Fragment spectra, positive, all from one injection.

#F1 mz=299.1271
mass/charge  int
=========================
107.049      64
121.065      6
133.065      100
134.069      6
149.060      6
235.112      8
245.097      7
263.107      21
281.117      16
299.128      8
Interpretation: Level 2: Enterolactone | C18H18O4 | [M+H]+ | O=C1OCC(Cc2cccc(O)c2)C1Cc1cccc(O)c1. It comes off at 4.3 min.

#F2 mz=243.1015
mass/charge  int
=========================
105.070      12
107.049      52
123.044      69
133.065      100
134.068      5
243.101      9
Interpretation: Equol, C15H14O3, [M+H]+, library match (level 2). SMILES Oc1ccc(C2COc3cc(O)ccc3C2)cc1 No standard was run, so an isomer is possible. It comes off at 4.1 min.

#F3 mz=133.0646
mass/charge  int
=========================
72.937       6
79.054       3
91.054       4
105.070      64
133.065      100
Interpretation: Ion formula C9H9O+; adduct and structure open. It comes off at 4.2 min.
Ranked candidates: indan-2-one, O=C1Cc2ccccc2C1 as [M+H]+ (0.07); Hydrocinnamic acid, O=C(O)CCc1ccccc1 as [M+H-H2O]+ (0.03); none of these (0.90)

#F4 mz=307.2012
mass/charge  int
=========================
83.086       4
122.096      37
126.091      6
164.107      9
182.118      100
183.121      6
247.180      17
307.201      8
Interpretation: Best ion formula, uncertain: C17H27N2O3+. It comes off at 4.1 min.

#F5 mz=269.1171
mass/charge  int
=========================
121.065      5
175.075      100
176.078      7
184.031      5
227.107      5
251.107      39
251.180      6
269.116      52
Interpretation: Ion formula C17H17O3+; adduct and structure open. It comes off at 4.1 min.
Ranked candidates: Diphenolic acid, CC(CCC(=O)O)(c1ccc(O)cc1)c1ccc(O)cc1 as [M+H-H2O]+ (0.29); CC(=O)C(=Cc1ccc(O)cc1)Cc1ccc(O)cc1 as [M+H]+ (0.06); none of these (0.65)

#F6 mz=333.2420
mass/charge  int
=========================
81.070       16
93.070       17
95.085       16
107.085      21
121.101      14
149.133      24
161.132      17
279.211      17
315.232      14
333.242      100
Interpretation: C21H33O3+; most likely C21H32O3 as [M+H]+. No structure assigned. Class: Steroids and steroid derivatives. It comes off at 4.2 min.
Ranked candidates for C21H32O3 [M+H]+: CC12CCC3C(CCC4CC(O)CCC43C)C1CC=C2C(=O)CO (in silico) (0.10); Alfaxalone, CC(=O)C1CCC2C3CCC4CC(O)CCC4(C)C3C(=O)CC12C (0.07); CC(=O)C1=CC(O)C2C3CCC4CC(O)CCC4(C)C3CCC12C (0.06); CC(=O)C1CC2C3CCC4CC(O)CCC4(C)C3CCC2(C)C1=O (0.04); CC(=O)C12OC1CC1C3CCC4CC(O)CCC4(C)C3CCC12C (0.03); none of these (0.70)

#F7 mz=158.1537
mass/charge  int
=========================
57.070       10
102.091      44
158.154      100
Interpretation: C9H20NO+; most likely C9H19NO as [M+H]+. No structure assigned. It comes off at 4.6 min.

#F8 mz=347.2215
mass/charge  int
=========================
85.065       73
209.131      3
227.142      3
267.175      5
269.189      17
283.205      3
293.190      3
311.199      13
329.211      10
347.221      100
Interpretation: C21H31O4+; most likely C21H30O4 as [M+H]+. No structure assigned. Class: Steroids and steroid derivatives. It comes off at 4.4 min.
Ranked candidates for C21H30O4 [M+H]+: CC(=O)C1CCC2C3=CC(=O)C4CC(O)CCC4(C)C3C(O)CC12C (0.11); CC(=O)C1CCC2C3=CC(=O)C4CC(O)C(O)CC4(C)C3CCC12C (0.06); CC(=O)C1CCC2C3C(=O)C=C4CC(O)CCC4(C)C3C(O)CC12C (0.05); CC(=O)C1CCC2C3CC(O)C4=CC(=O)CC(O)C4(C)C3CCC12C (0.04); none of these (0.74)

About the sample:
Source: Rattus norvegicus
Acquired on: Q Exactive
Run details: extract: 50% MeOH; method: C18 reverse phase, positive mode, Q Exactive; material: cecum; setting: site MI
Title: CMI - SEED - Cecum Metabolomics
Tags: rat, cecum, SEED, CMI
